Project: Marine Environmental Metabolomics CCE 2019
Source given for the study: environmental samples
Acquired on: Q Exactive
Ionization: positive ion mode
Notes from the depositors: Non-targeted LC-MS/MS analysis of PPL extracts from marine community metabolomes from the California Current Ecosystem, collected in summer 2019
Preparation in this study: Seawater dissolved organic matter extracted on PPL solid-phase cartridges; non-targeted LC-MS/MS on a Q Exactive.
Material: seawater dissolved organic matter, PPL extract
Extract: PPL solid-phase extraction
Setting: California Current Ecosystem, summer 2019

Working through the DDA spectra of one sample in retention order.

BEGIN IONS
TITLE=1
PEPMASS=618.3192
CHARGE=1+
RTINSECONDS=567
80.0501 19
82.0658 6 C5H8N+
95.0497 7
97.0654 5 C6H9O+
104.1073 9 C5H14NO+
129.0698 8 C10H9+
132.0809 16 C9H10N+
133.0888 14
155.0854 10 C12H11+
168.1017 11
184.0734 13 C4H11FN3O4+
208.0888 100 C10H11FN3O+
296.1411 16
375.2169 6 C15H28FN6O4+
564.2865 6
582.2968 17 C33H38N6O4+•
600.3094 26 C33H39FN7O3+ (loss of H2O)
618.3190 59 C33H41FN7O4+ (precursor)
END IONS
Ion C33H41FN7O4+; neutral C33H40FN7O4, RDBE 17; structure open.

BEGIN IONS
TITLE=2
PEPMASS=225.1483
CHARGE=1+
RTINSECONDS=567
81.0705 21 C6H9+
93.0704 20 C7H9+
95.0862 22 C7H11+
105.0704 24 C8H9+
107.0859 25 C8H11+
109.1016 23 C8H13+
119.0857 29 C9H11+
121.1015 27 C9H13+
123.0807 25 C8H11O+
123.1170 19 C9H15+
133.1013 31 C10H13+ (loss of C3H8O3)
137.0965 16 C9H13O+ (loss of C4H8O2)
147.1168 42 C11H15+ (loss of C2H6O3)
151.1120 57 C10H15O+ (loss of C3H6O2)
165.1275 22 C11H17O+ (loss of C2H4O2)
189.1272 19 C13H17O+ (loss of 2 H2O)
207.1376 48 C13H19O2+ (loss of H2O)
225.1488 100 C13H21O3+ (precursor)
END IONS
Likely formula C13H20O3 ([M+H]+, ion C13H21O3+).
Possible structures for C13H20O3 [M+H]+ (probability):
- 0.41 Methyl jasmonate, CCC=CCC1C(=O)CCC1CC(=O)OC
- 0.59 something else

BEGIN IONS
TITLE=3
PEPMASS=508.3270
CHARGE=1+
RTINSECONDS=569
81.0705 3
86.0971 4
91.0547 3
93.0706 3
95.0860 3
104.1074 100 C5H14NO+
105.0700 4
107.0859 4 C8H11+
109.0653 3
109.1016 4
119.0859 4
132.1021 22 C6H14NO2+
135.0805 3
145.1016 3
159.1168 3
178.1075 5 C7H16NO4+
184.0735 7
508.3276 69 C28H46NO7+ (precursor)
END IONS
Composition C28H46NO7+; not identified further.

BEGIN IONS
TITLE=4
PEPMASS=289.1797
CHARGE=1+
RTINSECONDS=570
85.0290 20 C4H5O2+
119.0857 10 C9H11+
137.0961 23 C9H13O+
145.1012 14
147.1168 14 C11H15+
151.0754 10 C9H11O2+
171.1170 13 C13H15+
173.0962 58 C12H13O+
175.0754 84 C11H11O2+
185.1322 8 C14H17+
187.1118 11 C13H15O+
189.1274 17 C13H17O+
205.1223 11 C13H17O2+ (loss of C5H8O)
213.1276 8 C15H17O+ (loss of C3H8O2)
229.1220 9 C15H17O2+ (loss of C3H8O)
231.1379 100 C15H19O2+ (loss of C3H6O)
271.1690 21
289.1793 51 C18H25O3+ (precursor)
END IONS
Composition C18H25O3+; not identified further.

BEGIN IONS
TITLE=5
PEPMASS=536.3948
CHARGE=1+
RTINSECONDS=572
81.0706 3 C6H9+
95.0860 7 C7H11+
105.0702 3 C8H9+
107.0859 5 C8H11+
109.1016 3 C8H13+
110.0968 3 C7H12N+
112.0760 6 C6H10NO+
119.0858 4 C9H11+
121.1014 3 C9H13+
133.1013 3 C10H13+
156.1020 9 C8H14NO2+
276.1955 4
426.3360 3
444.3472 12 C28H46NO3+ (loss of C3H8O3)
462.3580 23 C28H48NO4+ (loss of C3H6O2)
500.3738 12 C31H50NO4+ (loss of 2 H2O)
518.3842 35 C31H52NO5+ (loss of H2O)
536.3950 100 C31H54NO6+ (precursor)
END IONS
Composition C31H54NO6+; not identified further.

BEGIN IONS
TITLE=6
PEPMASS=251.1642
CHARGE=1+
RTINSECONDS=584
95.0861 14 C7H11+
105.0703 13 C8H9+
107.0859 13 C8H11+
121.1014 13 C9H13+
131.0858 17 C10H11+
133.1014 14 C10H13+
135.0804 12 C9H11O+
145.1014 13
159.1168 18 C12H15+ (loss of C3H8O3)
173.1325 27 C13H17+ (loss of C2H6O3)
177.1273 20 C12H17O+ (loss of C3H6O2)
191.1069 32 C12H15O2+ (loss of C3H8O)
191.1431 45 C13H19O+ (loss of C2H4O2)
195.1016 53 C11H15O3+ (loss of C4H8)
219.1027 23
219.1378 54 C14H19O2+ (loss of CH4O)
233.1541 14 C15H21O2+ (loss of H2O)
251.1640 100 C15H23O3+ (precursor)
END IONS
Likely formula C15H22O3 ([M+H]+, ion C15H23O3+).

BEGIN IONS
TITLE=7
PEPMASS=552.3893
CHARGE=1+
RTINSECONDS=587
81.0705 2 C6H9+
84.0814 2 C5H10N+
95.0496 3 C6H7O+
95.0860 4 C7H11+
112.0760 3 C6H10NO+
119.0858 2 C9H11+
156.1019 3 C8H14NO2+
184.0733 3 C9H12O4+•
208.1697 2 C13H22NO+
236.1646 11 C14H22NO2+
310.2004 3
424.3207 2
442.3314 6
460.3431 3 C28H46NO4+ (loss of C3H8O3)
498.3574 3 C28H50O7+•
516.3689 10 C31H50NO5+ (loss of 2 H2O)
534.3791 32 C31H52NO6+ (loss of H2O)
552.3898 100 C31H54NO7+ (precursor)
END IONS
Composition C31H54NO7+; not identified further.

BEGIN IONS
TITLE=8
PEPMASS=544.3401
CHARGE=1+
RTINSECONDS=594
79.0549 3
81.0707 5 C6H9+
86.0971 14 C5H12N+
93.0703 5 C7H9+
95.0862 4 C7H11+
104.1075 13 C5H14NO+
105.0704 3
107.0860 5 C8H11+
109.0649 4 C7H9O+
119.0859 4
121.1017 4
125.0000 6 C2H6O4P+
131.0860 4
133.1014 4 C10H13+
145.1012 4
149.0965 3
161.0965 3
184.0735 100 C5H15NO4P+
END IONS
Lipid: LPC 20:4 (C28H50NO7P, [M+H]+).

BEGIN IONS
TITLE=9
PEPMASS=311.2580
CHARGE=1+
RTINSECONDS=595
79.0548 22 C6H7+
81.0705 50 C6H9+
83.0861 36 C6H11+
93.0703 40 C7H9+
95.0861 44 C7H11+
105.0702 27 C8H9+
107.0858 36 C8H11+
109.1015 28 C8H13+
119.0858 25 C9H11+
121.1015 39 C9H13+
123.0808 26 C8H11O+
131.0856 28 C10H11+
135.1170 26 C10H15+
145.1012 27
157.1014 26 C12H13+
209.1171 36
237.1121 28
311.2583 100 C19H35O3+ (precursor)
END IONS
Composition C19H35O3+; not identified further. May be an in-source fragment.

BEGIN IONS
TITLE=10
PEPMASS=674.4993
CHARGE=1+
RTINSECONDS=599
79.0548 6 C6H7+
81.0705 7 C6H9+
91.0548 6 C7H7+
93.0703 10 C7H9+
95.0496 6 C6H7O+
95.0861 7 C7H11+
97.0654 7 C6H9O+
104.1073 8 C5H14NO+
107.0859 12 C8H11+
109.1016 9 C8H13+
121.1016 6 C9H13+
133.1012 7 C10H13+
184.0736 14 C9H12O4+•
248.2009 40 C16H26NO+
348.2535 29 C21H34NO3+
624.4625 12 C39H62NO5+ (loss of CH6O2)
642.4732 64 C39H64NO6+ (loss of CH4O)
674.4993 100 C40H68NO7+ (precursor)
END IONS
Ion formula probably C40H68NO7+.

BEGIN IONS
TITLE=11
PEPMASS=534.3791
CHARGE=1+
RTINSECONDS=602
81.0704 1 C6H9+
84.0813 1 C5H10N+
93.0703 2 C7H9+
95.0496 2 C6H7O+
95.0860 2 C7H11+
105.0703 1 C8H9+
107.0858 1 C8H11+
121.1015 1 C9H13+
122.0965 2 C8H12N+
156.1019 1 C8H14NO2+
236.1645 11 C14H22NO2+
310.2011 3 C17H28NO4+
424.3210 3 C28H42NO2+
442.3315 6 C28H44NO3+ (loss of C3H8O3)
460.3418 2
498.3567 3
516.3685 12 C31H50NO5+ (loss of H2O)
534.3792 100 C31H52NO6+ (precursor)
END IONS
Composition C31H52NO6+; not identified further.

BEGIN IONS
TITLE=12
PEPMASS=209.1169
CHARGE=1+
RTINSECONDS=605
83.0498 14 C5H7O+
93.0704 8 C7H9+
107.0493 7 C7H7O+
107.0859 12 C8H11+
109.0288 7 C6H5O2+
111.0443 29 C6H7O2+ (loss of C6H10O)
121.1014 10 C9H13+ (loss of C3H4O3)
125.0600 18 C7H9O2+ (loss of C5H8O)
135.0807 9 C9H11O+ (loss of C3H6O2)
135.1167 9 C10H15+ (loss of C2H2O3)
145.1013 8
149.0962 90 C10H13O+ (loss of C2H4O2)
153.0547 31 C8H9O3+ (loss of C4H8)
163.1119 21 C11H15O+ (loss of CH2O2)
171.1168 10
181.1222 32 C11H17O2+ (loss of CO)
191.1066 32 C12H15O2+ (loss of H2O)
209.1168 100 C12H17O3+ (precursor)
END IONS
Composition C12H17O3+; not identified further.

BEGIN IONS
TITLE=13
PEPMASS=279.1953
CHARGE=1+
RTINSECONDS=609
107.0859 11 C8H11+
121.1013 10 C9H13+
135.0805 10 C9H11O+
135.1169 11 C10H15+
145.1012 20
149.0961 10 C10H13O+
159.1169 14 C12H15+
163.1117 39 C11H15O+
187.1480 10 C14H19+ (loss of C3H8O3)
191.1066 12 C12H15O2+ (loss of C5H12O)
193.1223 11 C12H17O2+ (loss of C5H10O)
201.1637 13 C15H21+ (loss of C2H6O3)
205.1223 11 C13H17O2+ (loss of C4H10O)
219.1743 35 C15H23O+ (loss of C2H4O2)
229.1587 17 C16H21O+ (loss of CH6O2)
247.1691 47 C16H23O2+ (loss of CH4O)
261.1850 11 C17H25O2+ (loss of H2O)
279.1954 100 C17H27O3+ (precursor)
END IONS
Composition C17H27O3+; not identified further.

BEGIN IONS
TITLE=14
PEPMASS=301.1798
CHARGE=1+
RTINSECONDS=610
79.0549 19 C6H7+
81.0704 13 C6H9+
93.0703 19 C7H9+
105.0703 15 C8H9+
107.0495 14 C7H7O+
121.0650 21 C8H9O+
129.0700 13 C10H9+
143.0856 24 C11H11+
145.1012 21
157.1011 16 C12H13+
161.0962 12 C11H13O+
171.0805 14 C12H11O+
173.0962 100 C12H13O+
185.0962 21 C13H13O+
227.1430 15 C16H19O+ (loss of C3H6O2)
241.1585 16 C17H21O+ (loss of C2H4O2)
269.1537 22 C18H21O2+ (loss of CH4O)
301.1796 31 C19H25O3+ (precursor)
END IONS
Composition C19H25O3+; not identified further.

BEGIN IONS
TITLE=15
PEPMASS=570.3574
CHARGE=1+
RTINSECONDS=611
81.0705 3
86.0970 10 C5H12N+
95.0497 4
95.0861 5 C7H11+
104.1075 8 C5H14NO+
107.0860 4
112.0759 4
125.0000 4 C2H6O4P+
144.0656 6 C6H10NO3+
156.1023 4
184.0734 66 C5H15NO4P+
236.1647 12 C14H22NO2+
442.3313 6
498.3576 4
516.3688 13
534.3795 100
552.3469 4
570.3560 79 C30H53NO7P+ (precursor)
END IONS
Level 3: LPC 22:5 | C30H52NO7P | [M+H]+.

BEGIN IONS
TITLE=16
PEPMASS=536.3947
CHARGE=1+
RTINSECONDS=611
81.0704 3
86.0970 3
93.0704 3
95.0860 6 C7H11+
107.0860 4 C8H11+
109.1015 3
119.0859 3
121.1014 3
133.1015 3
147.1167 3
156.1019 3
184.0734 20 C9H12O4+•
238.1805 9 C14H24NO2+
426.3369 9 C28H44NO2+
444.3466 11
500.3741 12 C31H50NO4+ (loss of 2 H2O)
518.3840 88 C31H52NO5+ (loss of H2O)
536.3950 100 C31H54NO6+ (precursor)
END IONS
Ion formula probably C31H54NO6+.

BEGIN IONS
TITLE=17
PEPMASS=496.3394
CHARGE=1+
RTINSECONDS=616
86.0970 19 C5H12N+
104.1074 84 C5H14NO+
125.0000 9 C2H6O4P+
184.0733 100 C5H15NO4P+
313.2731 3
478.3293 9 C24H49NO6P+ (loss of H2O)
496.3395 19 C24H51NO7P+ (precursor)
END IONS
[M+H]+ of LPC 16:0, C24H50NO7P (rule-based lipid annotation).

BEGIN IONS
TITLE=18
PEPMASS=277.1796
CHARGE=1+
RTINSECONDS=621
121.0650 2
135.0806 3
137.0597 3
161.0602 4
161.0961 100 C11H13O+
163.0753 7 C10H11O2+
165.0546 28 C9H9O3+
175.1117 26 C12H15O+
179.1066 18 C11H15O2+ (loss of C6H10O)
203.1066 70 C13H15O2+ (loss of C4H10O)
219.1378 9 C14H19O2+ (loss of C3H6O)
221.1171 60 C13H17O3+ (loss of C4H8)
277.1800 4 C17H25O3+ (precursor)
END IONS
Composition C17H25O3+; not identified further.
Possible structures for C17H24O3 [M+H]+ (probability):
- 0.10 CC(C)(C)C1=CC(=CC(=O)CO)C=C(C(C)(C)C)C1=O
- 0.90 something else

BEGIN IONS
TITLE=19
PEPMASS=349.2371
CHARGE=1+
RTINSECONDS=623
81.0705 34 C6H9+
91.0547 35 C7H7+
93.0703 35 C7H9+
95.0860 36 C7H11+
105.0703 36 C8H9+
107.0859 35 C8H11+
109.1015 41 C8H13+
119.0858 48 C9H11+
131.0856 44 C10H11+
133.1013 53 C10H13+
145.1012 48
159.1169 45 C12H15+
173.1326 48 C13H17+
215.1794 100 C16H23+
229.1950 55 C17H25+
239.1795 67 C18H23+
257.1899 94 C18H25O+ (loss of C3H8O3)
349.2378 41 C21H33O4+ (precursor)
END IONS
Composition C21H33O4+; not identified further.

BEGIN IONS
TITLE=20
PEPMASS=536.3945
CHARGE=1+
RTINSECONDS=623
81.0705 2 C6H9+
82.0657 1 C5H8N+
95.0860 3 C7H11+
107.0859 1 C8H11+
113.0964 1 C7H13O+
133.1012 1 C10H13+
156.1019 3 C8H14NO2+
210.1850 1 C13H24NO+
220.1695 2 C14H22NO+
238.1801 11 C14H24NO2+
294.2063 1 C17H28NO3+
312.2165 3
426.3368 5 C28H44NO2+
444.3472 8 C28H46NO3+ (loss of C3H8O3)
462.3575 3
500.3734 5 C31H50NO4+ (loss of 2 H2O)
518.3841 12 C31H52NO5+ (loss of H2O)
536.3947 100 C31H54NO6+ (precursor)
END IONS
Composition C31H54NO6+; not identified further.

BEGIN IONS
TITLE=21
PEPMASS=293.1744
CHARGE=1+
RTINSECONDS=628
81.0705 2
85.0654 10 C5H9O+
95.0861 2
107.0859 3
111.0807 3
121.1014 3
135.0804 3
143.0703 4
149.0960 3
159.1170 3
163.0754 10 C10H11O2+
177.0909 10 C11H13O2+
215.1430 5 C15H19O+ (loss of C2H6O3)
219.1379 100 C14H19O2+ (loss of C3H6O2)
233.1534 5 C15H21O2+ (loss of C2H4O2)
261.1484 18 C16H21O3+ (loss of CH4O)
265.1587 3
293.1778 7 C17H25O4+ (precursor)
END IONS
Composition C17H25O4+; not identified further.

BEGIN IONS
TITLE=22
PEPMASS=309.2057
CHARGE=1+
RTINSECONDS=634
81.0705 20 C6H9+
85.0290 47 C4H5O2+
95.0860 18 C7H11+
115.0393 94 C5H7O3+
119.0857 20 C9H11+
133.1012 38 C10H13+
137.0597 93 C8H9O2+
147.1168 18 C11H15+
161.0960 18 C11H13O+
165.0546 34 C9H9O3+
175.1118 34 C12H15O+
179.1067 31 C11H15O2+
193.1223 98 C12H17O2+
221.1170 100 C13H17O3+ (loss of C5H12O)
249.1849 29 C16H25O2+ (loss of C2H4O2)
253.1425 34
277.1808 36 C17H25O3+ (loss of CH4O)
281.2112 39 C17H29O3+ (loss of CO)
END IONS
Composition C18H29O4+; not identified further.

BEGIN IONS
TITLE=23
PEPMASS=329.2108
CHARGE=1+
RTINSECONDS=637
81.0705 17 C6H9+
91.0548 17 C7H7+
93.0704 17 C7H9+
95.0861 22 C7H11+
105.0703 24 C8H9+
117.0702 18 C9H9+
129.0700 18 C10H9+
131.0857 22 C10H11+
143.0856 24 C11H11+
145.1013 17
155.0855 18 C12H11+
157.1012 21 C12H13+
159.1170 19 C12H15+
201.1275 25 C14H17O+
213.1276 42 C15H17O+
279.1741 20
297.1849 100 C20H25O2+ (loss of CH4O)
329.2114 42 C21H29O3+ (precursor)
END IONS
Composition C21H29O3+; not identified further.

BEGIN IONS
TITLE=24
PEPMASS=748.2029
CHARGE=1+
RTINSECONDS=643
80.0500 37
82.0658 34 C5H8N+
95.0860 8 C7H11+
97.0652 100 C6H9O+
135.0803 7 C9H11O+
145.1012 8
147.0806 8 C10H11O+
149.0960 14 C10H13O+
172.1123 15
184.0735 16 C4H11FN3O4+
191.1065 10
209.1175 9 C12H17O3+
211.1120 8
257.9781 7
333.9848 27
369.9627 14 C5H3F3N3O13+
730.1900 29
748.2007 50 C28H33F3N7O14+ (precursor)
END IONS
Formula C28H32F3N7O14 ([M+H]+), rings plus double bonds: 15. No structure assigned.

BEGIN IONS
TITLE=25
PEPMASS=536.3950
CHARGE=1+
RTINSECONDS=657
81.0705 4 C6H9+
95.0860 6 C7H11+
97.0653 4 C6H9O+
100.1126 14 C6H14N+
107.0859 4 C8H11+
109.1017 4 C8H13+
119.0860 4 C9H11+
133.1015 5 C10H13+
147.1168 4 C11H15+
200.1287 3 C10H18NO3+
238.1803 4 C14H24NO2+
298.0648 3
353.3047 5
444.3467 4
456.3685 51 C26H50NO5+ (loss of C5H4O)
500.3747 3 C31H50NO4+ (loss of 2 H2O)
518.3835 9
536.3936 100 C31H54NO6+ (precursor)
END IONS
Ion formula probably C31H54NO6+.

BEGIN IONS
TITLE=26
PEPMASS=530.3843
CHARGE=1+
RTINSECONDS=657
81.0705 34 C6H9+
84.0450 94 C4H6NO+
85.0290 34 C4H5O2+
93.0704 22 C7H9+
95.0861 40 C7H11+
102.0554 37 C4H8NO2+
105.0702 21 C8H9+
107.0859 21 C8H11+
121.0651 23 C8H9O+
135.1170 24 C10H15+
145.1013 66
147.1169 24 C11H15+
157.1013 32 C12H13+
159.1170 100 C12H15+
173.1325 42 C13H17+
201.1276 19 C14H17O+
369.3160 24 C26H41O+
411.3310 25
END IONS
Composition C32H52NO5+; not identified further.

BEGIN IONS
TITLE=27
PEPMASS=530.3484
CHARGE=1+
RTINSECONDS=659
81.0705 29 C6H9+
84.0450 89 C4H6NO+
85.0290 28 C4H5O2+
93.0704 19 C7H9+
95.0860 34 C7H11+
102.0554 35 C4H8NO2+
107.0859 19 C8H11+
109.1016 21 C8H13+
135.1170 23 C10H15+
145.1012 58
147.1168 22 C11H15+
157.1013 29 C12H13+
159.1169 100 C12H15+
161.1324 19 C12H17+
171.1167 19 C13H15+
173.1325 35 C13H17+
369.3164 31 C26H41O+
411.3277 38 C28H43O2+
END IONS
Composition C31H48NO6+; not identified further.

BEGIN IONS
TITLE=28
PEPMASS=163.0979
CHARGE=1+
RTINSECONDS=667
81.0454 33 C4H5N2+ (loss of C4H6N2)
82.0532 38
95.0609 12 C5H7N2+ (loss of C3H4N2)
97.0765 18 C5H9N2+ (loss of C3H2N2)
98.0718 3
120.0558 2
121.0764 4 C7H9N2+ (loss of CH2N2)
122.0716 100 C6H8N3+ (loss of C2H3N)
123.0793 33 C6H9N3+•
136.0870 43 C7H10N3+ (loss of HCN)
140.0819 12
146.0713 2
163.0979 84 C8H11N4+ (precursor)
END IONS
Composition C8H11N4+; not identified further.

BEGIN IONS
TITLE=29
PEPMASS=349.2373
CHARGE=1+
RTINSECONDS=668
79.0549 10 C6H7+
93.0704 15 C7H9+
97.0651 9 C6H9O+
107.0859 21 C8H11+
125.0964 10 C8H13O+
135.1170 44 C10H15+
149.0962 16 C10H13O+
153.1275 27 C10H17O+
163.0754 85 C10H11O2+
163.1118 13 C11H15O+
175.1118 20 C12H15O+
191.1066 26 C12H15O2+
203.1278 8 C10H19O4+
231.1590 43 C12H23O4+
261.1850 83 C17H25O2+ (loss of C4H8O2)
289.2161 16 C19H29O2+ (loss of C2H4O2)
317.2112 100 C20H29O3+ (loss of CH4O)
349.2384 17 C21H33O4+ (precursor)
END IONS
Likely formula C21H32O4 ([M+H]+, ion C21H33O4+).
